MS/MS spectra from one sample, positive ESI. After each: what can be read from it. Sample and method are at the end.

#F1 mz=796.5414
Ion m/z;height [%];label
796.5430;100;precursor
277.2156;14;C18H29O2+
133.0856;11;
779.5104;10;C40H75O14+ (loss of NH3)
233.1899;9;
89.0571;9;
780.5213;5;
165.0926;5;
177.1147;4;
321.2487;4;
134.0896;3;
121.0648;3;
87.0433;3;C4H7O2+
147.0811;3;C10H11O+
625.3882;3;
135.0752;2;
567.2830;2;
279.2249;2;
234.1904;2;
347.1645;2;C23H23O3+
209.1167;2;C12H17O3+
729.4190;2;
88.0463;2;
255.1575;2;C14H23O4+
781.5014;2;
135.1153;2;C10H15+
149.1261;2;
171.0596;2;
242.1587;2;
435.2357;1;C24H35O7+
303.1585;1;C18H23O4+
247.2039;1;C17H27O+
262.1071;1;C14H16NO4+
626.4141;1;C30H60NO12+ (loss of C10H18O2)
149.0960;1;C10H13O+
287.1411;1;C21H19O+
Result: The ion is C40H78NO14+. Observed at 12.2 min.

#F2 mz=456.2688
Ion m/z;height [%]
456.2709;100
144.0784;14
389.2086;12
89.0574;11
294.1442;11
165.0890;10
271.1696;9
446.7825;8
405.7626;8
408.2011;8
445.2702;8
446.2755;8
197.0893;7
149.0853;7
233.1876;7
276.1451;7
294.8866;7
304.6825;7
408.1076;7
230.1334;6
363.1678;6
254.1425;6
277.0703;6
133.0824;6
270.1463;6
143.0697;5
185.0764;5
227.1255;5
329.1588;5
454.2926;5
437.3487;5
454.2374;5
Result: Not annotated. Observed at 12.9 min.

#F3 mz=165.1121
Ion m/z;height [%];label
165.1142;100;precursor
148.0850;30;C8H10N3+ (loss of NH3)
107.0593;23;C6H7N2+ (loss of C2H6N2)
124.0886;12;
125.0812;3;C5H9N4+ (loss of C3H4)
Result: The ion is C8H13N4+. Observed at 14.6 min.

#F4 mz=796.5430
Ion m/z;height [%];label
796.5425;100;precursor
277.2152;15;C18H29O2+
233.1864;15;
133.0854;12;
177.1094;8;
89.0584;7;C4H9O2+
625.3954;7;
779.5168;6;C40H75O14+ (loss of NH3)
780.5179;5;
121.0639;4;
87.0420;4;
191.1116;3;
165.0921;3;
626.3969;3;
147.0788;3;C10H11O+
234.1936;3;
221.1369;3;C10H21O5+
193.1209;2;C12H17O2+
149.0926;2;
391.2000;2;
713.4467;2;
269.2471;2;C17H33O2+
397.2422;2;C18H37O9+
135.0794;2;C9H11O+
119.0466;2;
453.3269;2;
627.3868;2;C30H59O13+ (loss of C10H19NO)
150.0651;2;
669.4289;2;
175.0931;2;
729.4240;2;
730.4113;2;
781.5218;2;
209.1159;2;C12H17O3+
243.1237;2;C12H19O5+
435.2192;2;
Result: The ion is C40H78NO14+. Observed at 13.2 min.

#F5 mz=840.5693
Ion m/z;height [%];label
840.5695;100;precursor
669.4215;33;
233.1878;21;
89.0588;21;C4H9O2+
121.0619;14;
277.2102;14;
133.0835;13;
823.5390;10;C42H79O15+ (loss of NH3)
165.0880;9;
177.1105;8;
87.0434;7;C4H7O2+
670.4183;5;
713.4481;5;
824.5559;5;
147.0846;4;
131.0692;4;C6H11O3+
453.3196;4;C26H45O6+
149.0971;3;C10H13O+
193.1237;3;
259.1989;3;
671.4221;3;C32H63O14+ (loss of C10H19NO)
199.0936;3;
164.1115;2;
259.0591;2;C14H11O5+
93.0684;2;C7H9+
119.0787;2;
135.0771;2;
221.1466;2;
132.9883;2;
177.0885;2;
209.0964;2;C15H13O+
278.2206;2;
523.2772;2;C24H43O12+
501.0225;2;
234.1950;2;
361.2350;2;C22H33O4+
Result: The ion is C42H82NO15+. Observed at 12.7 min.

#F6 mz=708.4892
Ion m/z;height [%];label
708.4880;100;precursor
233.1886;15;
133.0836;15;
691.4619;14;C36H67O12+ (loss of NH3)
277.2145;13;C18H29O2+
89.0587;12;C4H9O2+
177.1083;5;
692.4604;5;C35H66NO12+ (loss of CH4)
165.0898;5;
234.1919;4;
278.2198;3;
147.0774;3;
121.0622;3;
87.0437;2;C4H7O2+
321.2380;2;
259.2049;2;C18H27O+
209.1113;2;
283.1709;1;C19H23O2+
149.0947;1;C10H13O+
303.2283;1;C20H31O2+
693.4621;1;
375.2041;1;
178.1122;1;
463.2490;1;C22H39O10+
287.1422;1;C21H19O+
210.1195;1;
235.1330;1;C14H19O3+
221.1423;1;
365.2677;1;C22H37O4+
271.1519;1;C14H23O5+
175.1076;1;
371.2244;1;C16H35O9+
119.0843;1;C9H11+
191.1047;1;C12H15O2+
219.1273;1;
135.0783;1;
Result: The ion is C36H70NO12+. Observed at 14.1 min.

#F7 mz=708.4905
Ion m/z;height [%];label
708.4905;100;precursor
691.4637;16;C36H67O12+ (loss of NH3)
233.1891;13;
277.2142;10;C18H29O2+
133.0852;10;
89.0593;8;C4H9O2+
692.4656;7;
165.0899;4;
177.1134;4;
147.0795;3;C10H11O+
278.2213;3;
693.4696;2;
121.0634;2;
321.2403;2;C20H33O3+
234.1892;2;
149.0956;1;C10H13O+
309.1873;1;C14H29O7+
579.3365;1;C28H51O12+ (loss of C8H19N)
87.0444;1;C4H7O2+
90.0617;1;
221.1314;1;C17H17+
171.0613;1;
209.1101;1;
117.0708;1;C9H9+
150.0690;1;
191.1041;1;C12H15O2+
641.3541;1;
175.0937;1;
271.1451;1;C21H19+
163.1143;1;
235.1359;1;
259.1152;1;C12H19O6+
247.2027;1;C17H27O+
132.0726;1;
463.2483;1;C22H39O10+
479.2512;1;C22H39O11+
Result: The ion is C36H70NO12+. Observed at 12.5 min.

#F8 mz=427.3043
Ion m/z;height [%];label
315.1762;100;C16H27O6+ (loss of C8H16)
133.0932;20;
165.0914;19;
89.0623;14;
425.2093;10;
144.0743;10;
90.0644;9;
288.8745;9;
210.1145;8;
121.0620;7;
221.1385;7;
355.8128;7;
316.1803;6;
167.0898;6;C6H15O5+
197.0599;6;
278.2175;5;
177.1104;5;
397.2314;5;
209.1174;4;C12H17O3+
358.8712;4;
382.8207;4;
227.1230;4;
Result: The ion is C24H43O6+. Another ion of the same compound would help confirm this. Observed at 11.7 min.

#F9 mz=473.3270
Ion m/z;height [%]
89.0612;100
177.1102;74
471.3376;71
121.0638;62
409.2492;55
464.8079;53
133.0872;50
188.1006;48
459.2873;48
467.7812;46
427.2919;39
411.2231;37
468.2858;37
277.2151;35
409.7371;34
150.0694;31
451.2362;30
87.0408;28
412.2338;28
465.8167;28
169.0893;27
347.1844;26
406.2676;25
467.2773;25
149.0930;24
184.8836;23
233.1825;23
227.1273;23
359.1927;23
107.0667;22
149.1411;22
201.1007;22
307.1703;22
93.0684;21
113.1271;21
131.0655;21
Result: Unknown. Observed at 13.5 min.

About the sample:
MS platform: maXis 4G
Study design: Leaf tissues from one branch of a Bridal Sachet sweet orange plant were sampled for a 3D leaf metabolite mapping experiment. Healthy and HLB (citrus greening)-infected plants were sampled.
Run type: blank
Title: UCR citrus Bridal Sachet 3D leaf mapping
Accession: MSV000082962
